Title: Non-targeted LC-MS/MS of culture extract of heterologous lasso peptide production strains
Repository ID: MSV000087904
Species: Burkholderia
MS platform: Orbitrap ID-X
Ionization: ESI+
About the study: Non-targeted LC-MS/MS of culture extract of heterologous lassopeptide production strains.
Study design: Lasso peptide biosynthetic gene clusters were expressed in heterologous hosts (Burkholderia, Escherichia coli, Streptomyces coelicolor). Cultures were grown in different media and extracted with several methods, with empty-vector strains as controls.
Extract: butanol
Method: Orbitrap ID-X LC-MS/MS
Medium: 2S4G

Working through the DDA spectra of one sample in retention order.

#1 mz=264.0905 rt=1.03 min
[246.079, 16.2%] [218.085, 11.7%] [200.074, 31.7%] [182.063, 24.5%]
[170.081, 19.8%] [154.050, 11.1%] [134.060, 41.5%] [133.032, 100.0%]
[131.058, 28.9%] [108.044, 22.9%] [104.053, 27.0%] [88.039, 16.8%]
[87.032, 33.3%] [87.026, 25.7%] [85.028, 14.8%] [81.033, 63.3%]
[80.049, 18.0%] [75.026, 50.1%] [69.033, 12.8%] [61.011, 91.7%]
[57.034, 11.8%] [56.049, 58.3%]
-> Likely formula C10H17NO5S ([M+H]+, ion C10H18NO5S+). Likely class: Carboxylic acids and derivatives.

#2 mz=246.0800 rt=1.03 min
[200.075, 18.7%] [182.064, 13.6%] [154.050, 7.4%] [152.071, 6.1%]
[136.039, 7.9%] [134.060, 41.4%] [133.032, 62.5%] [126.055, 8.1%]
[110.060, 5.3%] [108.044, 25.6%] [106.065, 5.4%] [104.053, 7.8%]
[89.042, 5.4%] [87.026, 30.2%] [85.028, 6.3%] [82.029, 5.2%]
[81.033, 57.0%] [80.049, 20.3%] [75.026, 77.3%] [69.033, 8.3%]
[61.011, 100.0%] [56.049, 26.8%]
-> The ion is C10H16NO4S+. Likely class: Carboxylic acids and derivatives.

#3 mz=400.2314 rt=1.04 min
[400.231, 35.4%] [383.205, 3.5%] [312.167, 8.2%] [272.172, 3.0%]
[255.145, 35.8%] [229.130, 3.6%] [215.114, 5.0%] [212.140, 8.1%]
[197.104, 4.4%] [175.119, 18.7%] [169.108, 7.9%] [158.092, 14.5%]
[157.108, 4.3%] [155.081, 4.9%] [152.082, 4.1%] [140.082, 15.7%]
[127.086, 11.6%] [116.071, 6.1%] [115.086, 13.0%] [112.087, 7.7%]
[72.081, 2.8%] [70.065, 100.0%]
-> Likely formula C16H29N7O5 ([M+H]+, ion C16H30N7O5+). Likely class: Polypeptides.

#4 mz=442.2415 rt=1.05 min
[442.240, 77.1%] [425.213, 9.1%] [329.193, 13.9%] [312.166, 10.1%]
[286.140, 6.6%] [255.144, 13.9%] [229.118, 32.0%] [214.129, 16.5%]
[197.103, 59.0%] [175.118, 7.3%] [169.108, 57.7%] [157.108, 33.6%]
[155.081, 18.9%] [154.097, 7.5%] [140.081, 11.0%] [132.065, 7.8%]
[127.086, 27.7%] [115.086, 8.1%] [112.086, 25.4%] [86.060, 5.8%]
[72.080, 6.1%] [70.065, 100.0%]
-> Likely formula C18H31N7O6 ([M+H]+, ion C18H32N7O6+). Likely class: Polypeptides.

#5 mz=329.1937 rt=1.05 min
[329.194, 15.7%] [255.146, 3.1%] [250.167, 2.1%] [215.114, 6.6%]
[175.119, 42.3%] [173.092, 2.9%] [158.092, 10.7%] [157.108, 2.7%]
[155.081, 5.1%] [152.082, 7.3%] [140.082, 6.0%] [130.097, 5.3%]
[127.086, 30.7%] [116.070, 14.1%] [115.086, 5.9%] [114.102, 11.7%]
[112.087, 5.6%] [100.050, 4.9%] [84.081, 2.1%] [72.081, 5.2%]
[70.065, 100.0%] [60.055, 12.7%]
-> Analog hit: a known compound | CCC(C)C(N)C(=O)N1CCCC1C(=O)NC(CCCN=C(N)N)C(=O)O | [M+H]+ | delta -56.0626 | -C4H8. Likely C13H24N6O4, observed as [M+H]+. The link is tentative.

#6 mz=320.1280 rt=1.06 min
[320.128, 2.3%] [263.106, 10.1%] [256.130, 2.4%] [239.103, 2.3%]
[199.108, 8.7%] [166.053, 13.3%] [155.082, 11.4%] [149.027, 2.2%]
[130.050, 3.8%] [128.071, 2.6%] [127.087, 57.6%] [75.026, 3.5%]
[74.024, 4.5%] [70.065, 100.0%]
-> Likely formula C12H21N3O5S ([M+H]+, ion C12H22N3O5S+). Likely class: Polypeptides.
Possible structures for C12H21N3O5S [M+H]+ (probability): CS(=O)CCC(NC(=O)C1CCCN1C(=O)CN)C(=O)O (in silico): 22% | none of these: 78%

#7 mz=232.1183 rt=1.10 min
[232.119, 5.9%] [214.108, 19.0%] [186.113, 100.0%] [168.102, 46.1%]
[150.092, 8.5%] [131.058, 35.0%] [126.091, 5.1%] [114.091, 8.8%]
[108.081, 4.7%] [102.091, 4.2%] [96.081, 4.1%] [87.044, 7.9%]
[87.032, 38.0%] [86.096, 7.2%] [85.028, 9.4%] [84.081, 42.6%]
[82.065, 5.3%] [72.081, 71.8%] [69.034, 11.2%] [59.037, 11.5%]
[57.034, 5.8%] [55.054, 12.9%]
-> The ion is C10H18NO5+. Likely class: Carboxylic acids and derivatives.

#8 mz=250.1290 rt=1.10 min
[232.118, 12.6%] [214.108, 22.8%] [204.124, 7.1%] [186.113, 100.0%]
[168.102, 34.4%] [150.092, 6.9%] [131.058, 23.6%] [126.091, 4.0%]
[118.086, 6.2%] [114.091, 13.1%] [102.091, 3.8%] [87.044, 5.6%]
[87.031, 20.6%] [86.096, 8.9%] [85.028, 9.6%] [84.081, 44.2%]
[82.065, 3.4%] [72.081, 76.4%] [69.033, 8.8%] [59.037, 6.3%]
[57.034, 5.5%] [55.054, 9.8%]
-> Likely formula C10H19NO6 ([M+H]+, ion C10H20NO6+). Likely class: Carboxylic acids and derivatives.
Possible structures for C10H19NO6 [M+H]+ (probability): CC(C)C(NCC(=O)C(O)C(O)CO)C(=O)O: 9% | CC(C)C(NCC1(O)OCC(O)C1O)C(=O)O (in silico): 6% | none of these: 85%

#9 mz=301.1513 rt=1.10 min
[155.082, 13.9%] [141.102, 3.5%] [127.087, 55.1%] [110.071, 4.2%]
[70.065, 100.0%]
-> Likely formula C12H20N4O5 ([M+H]+, ion C12H21N4O5+). Likely class: Polypeptides.
Possible structures for C12H20N4O5 [M+H]+ (probability): CC(NC(=O)C1CCCN1C(=O)CN)C(=O)NCC(=O)O (in silico): 14% | none of these: 86%

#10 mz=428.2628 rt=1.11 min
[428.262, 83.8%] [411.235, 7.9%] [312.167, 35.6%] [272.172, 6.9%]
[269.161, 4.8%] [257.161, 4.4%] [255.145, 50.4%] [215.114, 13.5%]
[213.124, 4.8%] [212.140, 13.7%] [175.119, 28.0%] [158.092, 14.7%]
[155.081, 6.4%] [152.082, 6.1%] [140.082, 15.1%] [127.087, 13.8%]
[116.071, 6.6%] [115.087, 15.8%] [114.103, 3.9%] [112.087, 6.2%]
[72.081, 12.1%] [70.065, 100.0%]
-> Likely formula C18H33N7O5 ([M+H]+, ion C18H34N7O5+). Likely class: Polypeptides.

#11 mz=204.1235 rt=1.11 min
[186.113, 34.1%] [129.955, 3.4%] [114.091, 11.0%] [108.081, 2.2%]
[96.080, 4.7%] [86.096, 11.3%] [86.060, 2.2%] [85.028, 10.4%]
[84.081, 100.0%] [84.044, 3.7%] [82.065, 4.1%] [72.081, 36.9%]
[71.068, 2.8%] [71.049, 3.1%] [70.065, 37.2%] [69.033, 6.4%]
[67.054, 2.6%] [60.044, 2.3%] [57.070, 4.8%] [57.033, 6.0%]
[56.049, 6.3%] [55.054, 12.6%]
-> The ion is C9H18NO4+.

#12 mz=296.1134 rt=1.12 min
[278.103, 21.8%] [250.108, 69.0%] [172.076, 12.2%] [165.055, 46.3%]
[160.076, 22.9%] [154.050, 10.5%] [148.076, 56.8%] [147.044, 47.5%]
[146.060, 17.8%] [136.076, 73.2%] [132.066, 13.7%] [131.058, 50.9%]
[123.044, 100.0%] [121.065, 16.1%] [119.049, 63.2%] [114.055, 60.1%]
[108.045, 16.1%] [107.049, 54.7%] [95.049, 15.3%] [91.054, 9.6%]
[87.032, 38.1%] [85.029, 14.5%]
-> The ion is C14H18NO6+. Likely class: Carboxylic acids and derivatives.

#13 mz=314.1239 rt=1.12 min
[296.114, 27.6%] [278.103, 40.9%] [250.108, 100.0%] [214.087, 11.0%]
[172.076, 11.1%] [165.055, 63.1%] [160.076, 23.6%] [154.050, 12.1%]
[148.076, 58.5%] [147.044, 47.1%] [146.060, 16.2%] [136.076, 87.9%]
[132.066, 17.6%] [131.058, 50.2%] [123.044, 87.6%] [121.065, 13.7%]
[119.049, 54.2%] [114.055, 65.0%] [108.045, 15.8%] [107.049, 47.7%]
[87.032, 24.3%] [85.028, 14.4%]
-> Likely formula C14H19NO7 ([M+H]+, ion C14H20NO7+). Likely class: Carboxylic acids and derivatives.
Possible structures for C14H19NO7 [M+H]+ (probability): O=C(O)C(Cc1ccc(O)cc1)NCC1(O)OCC(O)C1O (in silico): 14% | O=C(O)C(Cc1ccc(O)cc1)NCC(=O)C(O)C(O)CO (in silico): 7% | none of these: 79%

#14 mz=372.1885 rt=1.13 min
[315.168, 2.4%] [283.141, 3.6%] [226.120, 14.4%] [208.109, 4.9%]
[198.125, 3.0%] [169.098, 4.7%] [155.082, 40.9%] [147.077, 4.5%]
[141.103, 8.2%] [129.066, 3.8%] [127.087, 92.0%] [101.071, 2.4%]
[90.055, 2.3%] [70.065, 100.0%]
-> Likely formula C15H25N5O6 ([M+H]+, ion C15H26N5O6+).
Possible structures for C15H25N5O6 [M+H]+ (probability): CC(NC(=O)CNC(=O)C(C)NC(=O)C1CCCN1C(=O)CN)C(=O)O: 47% | none of these: 53%

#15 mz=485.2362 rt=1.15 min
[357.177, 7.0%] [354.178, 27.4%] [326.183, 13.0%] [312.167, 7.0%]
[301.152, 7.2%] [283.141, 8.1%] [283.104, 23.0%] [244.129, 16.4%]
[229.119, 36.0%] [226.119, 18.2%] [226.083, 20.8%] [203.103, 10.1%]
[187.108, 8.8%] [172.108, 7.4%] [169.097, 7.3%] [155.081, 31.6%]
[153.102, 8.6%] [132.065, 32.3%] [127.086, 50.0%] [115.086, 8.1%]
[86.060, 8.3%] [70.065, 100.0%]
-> Likely formula C20H32N6O8 ([M+H]+, ion C20H33N6O8+).

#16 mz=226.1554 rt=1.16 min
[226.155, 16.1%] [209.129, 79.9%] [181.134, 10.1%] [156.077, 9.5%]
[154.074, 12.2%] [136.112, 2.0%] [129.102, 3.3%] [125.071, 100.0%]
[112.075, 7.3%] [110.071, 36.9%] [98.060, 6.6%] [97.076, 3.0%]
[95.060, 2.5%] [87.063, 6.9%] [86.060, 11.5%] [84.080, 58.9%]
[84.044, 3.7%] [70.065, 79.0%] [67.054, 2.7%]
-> The ion is C11H20N3O2+. May be an in-source fragment.

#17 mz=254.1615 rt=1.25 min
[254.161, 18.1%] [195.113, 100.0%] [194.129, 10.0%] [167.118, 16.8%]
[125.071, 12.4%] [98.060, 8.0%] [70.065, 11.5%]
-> The ion is C11H20N5O2+. Likely class: Carboxylic acids and derivatives.

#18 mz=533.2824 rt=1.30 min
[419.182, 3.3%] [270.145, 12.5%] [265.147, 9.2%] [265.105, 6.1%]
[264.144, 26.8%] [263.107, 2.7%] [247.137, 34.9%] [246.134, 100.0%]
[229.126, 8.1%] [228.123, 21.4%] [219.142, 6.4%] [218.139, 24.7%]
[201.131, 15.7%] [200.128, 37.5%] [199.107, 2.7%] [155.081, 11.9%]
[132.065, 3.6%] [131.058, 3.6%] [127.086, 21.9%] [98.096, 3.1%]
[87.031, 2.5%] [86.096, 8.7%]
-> No annotation.

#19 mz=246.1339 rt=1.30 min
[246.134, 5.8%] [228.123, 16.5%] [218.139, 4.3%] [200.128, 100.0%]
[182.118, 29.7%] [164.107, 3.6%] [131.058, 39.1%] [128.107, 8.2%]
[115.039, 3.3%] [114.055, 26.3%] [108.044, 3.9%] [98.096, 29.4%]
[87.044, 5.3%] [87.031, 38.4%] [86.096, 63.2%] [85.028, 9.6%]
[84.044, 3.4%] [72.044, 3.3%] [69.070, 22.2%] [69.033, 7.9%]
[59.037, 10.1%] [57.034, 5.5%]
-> The ion is C11H20NO5+.

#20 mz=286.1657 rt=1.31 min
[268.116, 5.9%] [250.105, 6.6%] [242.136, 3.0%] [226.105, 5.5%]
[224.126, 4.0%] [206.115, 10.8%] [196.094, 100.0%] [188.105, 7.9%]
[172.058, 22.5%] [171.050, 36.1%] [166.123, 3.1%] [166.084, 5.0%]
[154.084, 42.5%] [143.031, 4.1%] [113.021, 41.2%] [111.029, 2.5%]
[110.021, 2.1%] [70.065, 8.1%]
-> No annotation.

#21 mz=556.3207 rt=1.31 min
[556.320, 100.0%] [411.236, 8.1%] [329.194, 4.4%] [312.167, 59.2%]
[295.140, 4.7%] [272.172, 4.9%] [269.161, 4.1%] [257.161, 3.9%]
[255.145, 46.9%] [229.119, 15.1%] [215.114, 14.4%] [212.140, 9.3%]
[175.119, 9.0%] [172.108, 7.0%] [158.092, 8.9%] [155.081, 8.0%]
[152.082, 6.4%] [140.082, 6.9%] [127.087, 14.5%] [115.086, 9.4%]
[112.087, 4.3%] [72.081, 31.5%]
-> Likely formula C23H41N9O7 ([M+H]+, ion C23H42N9O7+). Likely class: Polypeptides.

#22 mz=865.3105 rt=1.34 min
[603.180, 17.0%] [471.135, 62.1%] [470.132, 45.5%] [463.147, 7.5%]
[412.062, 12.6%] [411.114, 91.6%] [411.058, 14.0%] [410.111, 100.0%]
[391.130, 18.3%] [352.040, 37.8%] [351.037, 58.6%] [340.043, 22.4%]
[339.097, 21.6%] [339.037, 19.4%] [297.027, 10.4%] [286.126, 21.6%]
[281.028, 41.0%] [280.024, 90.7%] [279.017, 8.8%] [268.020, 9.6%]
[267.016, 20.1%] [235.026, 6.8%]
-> No confident match or formula.

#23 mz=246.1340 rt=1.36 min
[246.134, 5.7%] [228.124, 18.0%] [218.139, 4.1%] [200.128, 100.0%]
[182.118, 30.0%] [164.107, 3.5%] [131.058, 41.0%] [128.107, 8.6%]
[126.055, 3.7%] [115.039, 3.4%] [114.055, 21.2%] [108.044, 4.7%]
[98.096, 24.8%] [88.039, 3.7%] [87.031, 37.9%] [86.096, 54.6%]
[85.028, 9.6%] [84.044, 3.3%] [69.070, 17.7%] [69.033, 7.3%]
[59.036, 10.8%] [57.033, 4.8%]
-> The ion is C11H20NO5+. Likely class: Carboxylic acids and derivatives.

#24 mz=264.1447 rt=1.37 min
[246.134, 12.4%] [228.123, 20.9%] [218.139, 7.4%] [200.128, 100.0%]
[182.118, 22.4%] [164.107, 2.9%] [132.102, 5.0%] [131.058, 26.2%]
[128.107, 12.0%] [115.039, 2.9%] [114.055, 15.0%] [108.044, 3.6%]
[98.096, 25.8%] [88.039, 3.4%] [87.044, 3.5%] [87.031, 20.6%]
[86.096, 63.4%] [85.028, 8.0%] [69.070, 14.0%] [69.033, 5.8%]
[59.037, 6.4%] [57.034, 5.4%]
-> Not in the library, but it fragments like a known compound (CC(C)(C)C(N)C(=O)OCC(=O)C(O)C(O)C(O)CO) offset by -30.0106 = -CH2O. Likely C11H21NO6, observed as [M+H]+. Treat the relationship as a lead only.

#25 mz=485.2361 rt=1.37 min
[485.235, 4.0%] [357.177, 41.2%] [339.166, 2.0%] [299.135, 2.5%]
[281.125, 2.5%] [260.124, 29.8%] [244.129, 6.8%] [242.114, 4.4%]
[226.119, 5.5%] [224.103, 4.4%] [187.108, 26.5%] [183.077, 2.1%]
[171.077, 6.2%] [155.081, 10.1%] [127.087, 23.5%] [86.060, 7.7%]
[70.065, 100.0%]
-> Likely formula C20H32N6O8 ([M+H]+, ion C20H33N6O8+). Likely class: Polypeptides.
